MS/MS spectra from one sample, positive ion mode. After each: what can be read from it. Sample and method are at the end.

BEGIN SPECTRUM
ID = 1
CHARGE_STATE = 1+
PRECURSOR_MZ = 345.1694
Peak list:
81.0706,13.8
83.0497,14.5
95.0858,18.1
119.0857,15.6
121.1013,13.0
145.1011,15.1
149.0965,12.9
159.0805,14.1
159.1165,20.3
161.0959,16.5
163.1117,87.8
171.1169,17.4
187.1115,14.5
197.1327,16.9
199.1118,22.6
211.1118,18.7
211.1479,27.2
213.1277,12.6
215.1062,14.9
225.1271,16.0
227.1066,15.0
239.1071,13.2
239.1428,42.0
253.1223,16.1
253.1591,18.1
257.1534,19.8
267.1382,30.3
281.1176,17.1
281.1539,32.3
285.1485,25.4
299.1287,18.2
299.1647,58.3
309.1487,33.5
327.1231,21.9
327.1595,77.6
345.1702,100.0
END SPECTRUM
Composition C20H25O5+; not identified further. RT 6.4 min.
Assigned peaks: 345.1702 C20H25O5+ precursor | 327.1595 C20H23O4+ (loss of H2O) | 309.1487 C20H21O3+ (loss of 2 H2O) | 299.1647 C19H23O3+ (loss of CH2O2) | 299.1287 C18H19O4+ (loss of C2H6O) | 285.1485 C18H21O3+ (loss of C2H4O2) | 281.1539 C19H21O2+ (loss of CH2O2 + H2O) | 281.1176 C18H17O3+ (loss of C2H8O2) | 267.1382 C18H19O2+ (loss of C2H6O3) | 257.1534 C17H21O2+ (loss of C3H4O3) | 253.1591 C18H21O+ (loss of C2H4O4) | 253.1223 C17H17O2+ (loss of C3H8O3) | 239.1428 C17H19O+ (loss of C3H6O4) | 239.1071 C16H15O2+ (loss of C4H10O3) | 227.1066 C15H15O2+ (loss of C5H10O3) | 225.1271 C16H17O+ (loss of C4H8O4) | 215.1062 C14H15O2+ (loss of C6H10O3) | 213.1277 C15H17O+ (loss of C5H8O4) | 211.1479 C16H19+ (loss of C4H6O5) | 211.1118 C15H15O+ (loss of C5H10O4) | 199.1118 C14H15O+ (loss of C6H10O4) | 197.1327 C15H17+ (loss of C5H8O5) | 187.1115 C13H15O+ (loss of C7H10O4) | 171.1169 C13H15+ (loss of C7H10O5) | 163.1117 C11H15O+ (loss of C9H10O4) | 161.0959 C11H13O+ (loss of C9H12O4) | 159.1165 C12H15+ (loss of C8H10O5) | 159.0805 C11H11O+ (loss of C9H14O4) | 149.0965 C10H13O+ (loss of C10H12O4) | 145.1011 C11H13+ | 121.1013 C9H13+ | 119.0857 C9H11+ | 95.0858 C7H11+ | 83.0497 C5H7O+ | 81.0706 C6H9+

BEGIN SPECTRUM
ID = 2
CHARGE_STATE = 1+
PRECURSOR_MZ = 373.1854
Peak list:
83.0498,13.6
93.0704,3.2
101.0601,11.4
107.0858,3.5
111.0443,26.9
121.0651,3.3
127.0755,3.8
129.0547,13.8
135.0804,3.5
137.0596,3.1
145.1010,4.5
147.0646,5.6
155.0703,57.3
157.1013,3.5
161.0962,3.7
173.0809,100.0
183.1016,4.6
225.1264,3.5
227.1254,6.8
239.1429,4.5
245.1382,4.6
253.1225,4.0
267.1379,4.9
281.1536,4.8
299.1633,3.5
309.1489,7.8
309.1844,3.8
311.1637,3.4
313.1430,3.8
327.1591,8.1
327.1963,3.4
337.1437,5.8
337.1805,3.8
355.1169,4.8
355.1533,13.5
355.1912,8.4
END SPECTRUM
Composition C18H29O8+; not identified further. This ion alone may not settle the call. RT 6.5 min.
Assigned peaks: 245.1382 C12H21O5+ (loss of C6H8O3) | 239.1429 C17H19O+ (loss of CH10O7) | 183.1016 C10H15O3+ (loss of C8H14O5) | 173.0809 C8H13O4+ | 155.0703 C8H11O3+ | 147.0646 C6H11O4+ | 145.1010 C11H13+ | 129.0547 C6H9O3+ | 111.0443 C6H7O2+ | 101.0601 C5H9O2+ | 83.0498 C5H7O+

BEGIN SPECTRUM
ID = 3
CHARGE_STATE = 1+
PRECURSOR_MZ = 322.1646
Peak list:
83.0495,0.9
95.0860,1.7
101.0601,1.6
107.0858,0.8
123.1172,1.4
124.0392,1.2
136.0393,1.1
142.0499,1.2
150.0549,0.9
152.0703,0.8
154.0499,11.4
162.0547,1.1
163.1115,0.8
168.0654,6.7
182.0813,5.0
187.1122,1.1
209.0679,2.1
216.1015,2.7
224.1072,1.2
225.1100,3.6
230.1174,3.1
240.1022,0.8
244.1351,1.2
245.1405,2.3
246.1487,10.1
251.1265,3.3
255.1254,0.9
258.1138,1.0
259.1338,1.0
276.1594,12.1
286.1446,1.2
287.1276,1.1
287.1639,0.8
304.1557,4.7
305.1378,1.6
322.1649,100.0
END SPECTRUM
Likely formula C17H23NO5 ([M+H]+, ion C17H24NO5+). RT 6.5 min.
Assigned peaks: 322.1649 C17H24NO5+ precursor | 304.1557 C17H22NO4+ (loss of H2O) | 287.1276 C17H19O4+ (loss of H2O + NH3) | 286.1446 C17H20NO3+ (loss of 2 H2O) | 276.1594 C16H22NO3+ (loss of CH2O2) | 259.1338 C16H19O3+ (loss of CH5NO2) | 258.1138 C15H16NO3+ (loss of C2H8O2) | 246.1487 C15H20NO2+ (loss of C2H4O3) | 240.1022 C15H14NO2+ (loss of C2H10O3) | 230.1174 C14H16NO2+ (loss of C3H8O3) | 224.1072 C15H14NO+ (loss of C2H10O4) | 216.1015 C13H14NO2+ (loss of C4H10O3) | 209.0679 C10H11NO4+• | 187.1122 C13H15O+ (loss of C4H9NO4) | 182.0813 C9H12NO3+ (loss of C8H12O2) | 168.0654 C8H10NO3+ (loss of C9H14O2) | 163.1115 C11H15O+ (loss of C6H9NO4) | 162.0547 C9H8NO2+ (loss of C8H16O3) | 154.0499 C7H8NO3+ (loss of C10H16O2) | 152.0703 C8H10NO2+ (loss of C9H14O3) | 150.0549 C8H8NO2+ (loss of C9H16O3) | 142.0499 C6H8NO3+ (loss of C11H16O2) | 136.0393 C7H6NO2+ (loss of C10H18O3) | 124.0392 C6H6NO2+ (loss of C11H18O3) | 123.1172 C9H15+ (loss of C8H9NO5) | 107.0858 C8H11+ | 101.0601 C5H9O2+ | 95.0860 C7H11+ | 83.0495 C5H7O+

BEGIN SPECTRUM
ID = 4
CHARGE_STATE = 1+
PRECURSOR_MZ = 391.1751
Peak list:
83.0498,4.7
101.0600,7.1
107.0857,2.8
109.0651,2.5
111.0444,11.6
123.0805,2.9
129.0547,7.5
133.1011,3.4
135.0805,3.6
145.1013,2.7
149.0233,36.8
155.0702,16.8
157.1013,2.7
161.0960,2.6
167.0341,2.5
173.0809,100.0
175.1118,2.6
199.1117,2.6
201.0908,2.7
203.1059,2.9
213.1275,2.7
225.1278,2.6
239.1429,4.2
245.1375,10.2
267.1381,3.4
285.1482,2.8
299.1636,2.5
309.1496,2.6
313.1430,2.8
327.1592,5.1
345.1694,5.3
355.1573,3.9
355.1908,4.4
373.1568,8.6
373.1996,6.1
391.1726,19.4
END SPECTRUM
Composition C21H27O7+; not identified further. RT 6.5 min.
Assigned peaks: 391.1726 C21H27O7+ precursor | 345.1694 C20H25O5+ (loss of CH2O2) | 327.1592 C20H23O4+ (loss of CH2O2 + H2O) | 239.1429 C17H19O+ (loss of C4H8O6) | 173.0809 C8H13O4+ | 155.0702 C8H11O3+ | 149.0233 C8H5O3+ | 129.0547 C6H9O3+ | 111.0444 C6H7O2+ | 101.0600 C5H9O2+ | 83.0498 C5H7O+

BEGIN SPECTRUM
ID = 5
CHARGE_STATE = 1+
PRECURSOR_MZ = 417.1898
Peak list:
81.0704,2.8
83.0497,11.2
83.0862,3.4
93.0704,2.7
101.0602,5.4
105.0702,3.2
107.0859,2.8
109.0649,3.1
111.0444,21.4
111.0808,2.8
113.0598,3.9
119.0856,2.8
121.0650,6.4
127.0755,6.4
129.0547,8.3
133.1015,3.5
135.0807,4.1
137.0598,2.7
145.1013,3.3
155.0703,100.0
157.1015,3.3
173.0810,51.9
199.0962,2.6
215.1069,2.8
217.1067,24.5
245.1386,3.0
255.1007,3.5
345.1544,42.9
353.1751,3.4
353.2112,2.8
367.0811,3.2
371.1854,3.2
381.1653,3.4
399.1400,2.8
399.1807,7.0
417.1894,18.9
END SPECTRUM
Composition C23H29O7+; not identified further. RT 6.5 min.
Assigned peaks: 417.1894 C23H29O7+ precursor | 399.1807 C23H27O6+ (loss of H2O) | 217.1067 C10H17O5+ | 173.0810 C8H13O4+ | 155.0703 C8H11O3+ | 129.0547 C6H9O3+ | 127.0755 C7H11O2+ | 121.0650 C8H9O+ | 111.0444 C6H7O2+ | 101.0602 C5H9O2+ | 83.0497 C5H7O+

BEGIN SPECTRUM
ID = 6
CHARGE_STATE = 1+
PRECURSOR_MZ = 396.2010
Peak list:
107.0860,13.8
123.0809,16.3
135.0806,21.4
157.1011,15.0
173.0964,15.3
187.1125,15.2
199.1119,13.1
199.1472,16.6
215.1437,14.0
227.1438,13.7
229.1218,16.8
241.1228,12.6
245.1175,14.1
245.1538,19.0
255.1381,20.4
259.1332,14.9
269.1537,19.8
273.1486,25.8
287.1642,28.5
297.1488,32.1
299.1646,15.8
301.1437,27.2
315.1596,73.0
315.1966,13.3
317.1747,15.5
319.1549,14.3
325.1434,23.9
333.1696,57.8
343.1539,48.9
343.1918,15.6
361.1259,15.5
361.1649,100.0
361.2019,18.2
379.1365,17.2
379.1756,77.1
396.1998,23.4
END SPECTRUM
Likely formula C20H26O7 ([M+NH4]+, ion C20H30NO7+). RT 6.5 min.
Assigned peaks: 396.1998 C20H30NO7+ precursor | 379.1756 C20H27O7+ (loss of NH3) | 361.1649 C20H25O6+ (loss of H2O + NH3) | 343.1539 C20H23O5+ (loss of 2 H2O + NH3) | 333.1696 C19H25O5+ (loss of CH5NO2) | 325.1434 C20H21O4+ (loss of H9NO3) | 319.1549 C18H23O5+ (loss of C2H7NO2) | 317.1747 C19H25O4+ (loss of CH5NO3) | 315.1596 C19H23O4+ (loss of CH7NO3) | 301.1437 C18H21O4+ (loss of C2H9NO3) | 299.1646 C19H23O3+ (loss of CH7NO4) | 297.1488 C19H21O3+ (loss of CH9NO4) | 287.1642 C18H23O3+ (loss of C2H7NO4) | 273.1486 C17H21O3+ (loss of C3H9NO4) | 269.1537 C18H21O2+ (loss of C2H9NO5) | 259.1332 C16H19O3+ (loss of C4H11NO4) | 255.1381 C17H19O2+ (loss of C3H11NO5) | 245.1538 C16H21O2+ (loss of C4H9NO5) | 245.1175 C15H17O3+ (loss of C5H13NO4) | 229.1218 C15H17O2+ (loss of C5H13NO5) | 227.1438 C16H19O+ (loss of C4H11NO6) | 215.1437 C15H19O+ (loss of C5H11NO6) | 199.1119 C14H15O+ (loss of C6H15NO6) | 187.1125 C13H15O+ | 173.0964 C12H13O+ | 157.1011 C12H13+ | 123.0809 C8H11O+ | 107.0860 C8H11+

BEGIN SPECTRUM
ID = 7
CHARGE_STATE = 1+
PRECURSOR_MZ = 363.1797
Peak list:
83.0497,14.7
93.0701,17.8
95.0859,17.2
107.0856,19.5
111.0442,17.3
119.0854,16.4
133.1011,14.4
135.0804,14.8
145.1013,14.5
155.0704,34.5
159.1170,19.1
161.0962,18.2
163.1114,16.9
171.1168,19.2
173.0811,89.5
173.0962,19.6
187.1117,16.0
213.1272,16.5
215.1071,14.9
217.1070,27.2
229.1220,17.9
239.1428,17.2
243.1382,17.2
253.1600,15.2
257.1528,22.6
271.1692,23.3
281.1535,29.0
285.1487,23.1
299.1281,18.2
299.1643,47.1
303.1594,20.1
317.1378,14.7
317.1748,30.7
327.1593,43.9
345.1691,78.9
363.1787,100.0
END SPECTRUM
Composition C20H27O6+; not identified further. RT 6.5 min.
Assigned peaks: 363.1787 C20H27O6+ precursor | 327.1593 C20H23O4+ (loss of 2 H2O) | 317.1748 C19H25O4+ (loss of CH2O2) | 303.1594 C18H23O4+ (loss of C2H4O2) | 299.1643 C19H23O3+ (loss of CH2O2 + H2O) | 299.1281 C18H19O4+ (loss of C2H8O2) | 285.1487 C18H21O3+ (loss of C2H6O3) | 281.1535 C19H21O2+ (loss of CH6O4) | 271.1692 C18H23O2+ (loss of C2H4O4) | 253.1600 C18H21O+ (loss of C2H6O5) | 243.1382 C16H19O2+ (loss of C4H8O4) | 239.1428 C17H19O+ (loss of C3H8O5) | 229.1220 C15H17O2+ (loss of C5H10O4) | 217.1070 C10H17O5+ (loss of C10H10O) | 215.1071 C14H15O2+ (loss of C6H12O4) | 213.1272 C15H17O+ (loss of C5H10O5) | 187.1117 C13H15O+ (loss of C7H12O5) | 173.0962 C12H13O+ (loss of C8H14O5) | 173.0811 C8H13O4+ (loss of C12H14O2) | 171.1168 C13H15+ (loss of C7H12O6) | 163.1114 C11H15O+ | 161.0962 C11H13O+ | 159.1170 C12H15+ | 155.0704 C8H11O3+ | 145.1013 C11H13+ | 133.1011 C10H13+ | 119.0854 C9H11+ | 111.0442 C6H7O2+ | 107.0856 C8H11+ | 95.0859 C7H11+ | 93.0701 C7H9+ | 83.0497 C5H7O+

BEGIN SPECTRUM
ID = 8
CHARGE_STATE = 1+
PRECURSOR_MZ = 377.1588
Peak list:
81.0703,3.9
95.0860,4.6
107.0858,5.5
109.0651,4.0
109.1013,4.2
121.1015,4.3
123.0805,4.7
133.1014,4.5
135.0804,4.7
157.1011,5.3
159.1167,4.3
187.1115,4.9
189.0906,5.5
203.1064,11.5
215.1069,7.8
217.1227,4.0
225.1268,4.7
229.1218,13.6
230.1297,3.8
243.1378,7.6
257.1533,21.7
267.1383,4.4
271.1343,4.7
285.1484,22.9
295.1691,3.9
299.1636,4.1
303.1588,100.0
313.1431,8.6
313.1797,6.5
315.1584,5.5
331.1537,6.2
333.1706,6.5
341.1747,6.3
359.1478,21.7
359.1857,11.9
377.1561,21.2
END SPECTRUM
Composition C20H25O7+; not identified further. RT 6.5 min.
Assigned peaks: 377.1561 C20H25O7+ precursor | 333.1706 C19H25O5+ (loss of CO2) | 331.1537 C19H23O5+ (loss of CH2O2) | 313.1431 C19H21O4+ (loss of CH2O2 + H2O) | 303.1588 C18H23O4+ (loss of C2H2O3) | 285.1484 C18H21O3+ (loss of C2H4O4) | 271.1343 C17H19O3+ (loss of C3H6O4) | 267.1383 C18H19O2+ (loss of C2H6O5) | 257.1533 C17H21O2+ (loss of C3H4O5) | 243.1378 C16H19O2+ (loss of C4H6O5) | 229.1218 C15H17O2+ (loss of C5H8O5) | 215.1069 C14H15O2+ (loss of C6H10O5) | 203.1064 C13H15O2+ (loss of C7H10O5) | 189.0906 C12H13O2+ (loss of C8H12O5) | 187.1115 C13H15O+ (loss of C7H10O6) | 159.1167 C12H15+ | 157.1011 C12H13+ | 133.1014 C10H13+ | 123.0805 C8H11O+ | 121.1015 C9H13+ | 109.1013 C8H13+ | 107.0858 C8H11+ | 95.0860 C7H11+

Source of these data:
Source given for the study: environmental samples
MS platform: Q Exactive
Preparation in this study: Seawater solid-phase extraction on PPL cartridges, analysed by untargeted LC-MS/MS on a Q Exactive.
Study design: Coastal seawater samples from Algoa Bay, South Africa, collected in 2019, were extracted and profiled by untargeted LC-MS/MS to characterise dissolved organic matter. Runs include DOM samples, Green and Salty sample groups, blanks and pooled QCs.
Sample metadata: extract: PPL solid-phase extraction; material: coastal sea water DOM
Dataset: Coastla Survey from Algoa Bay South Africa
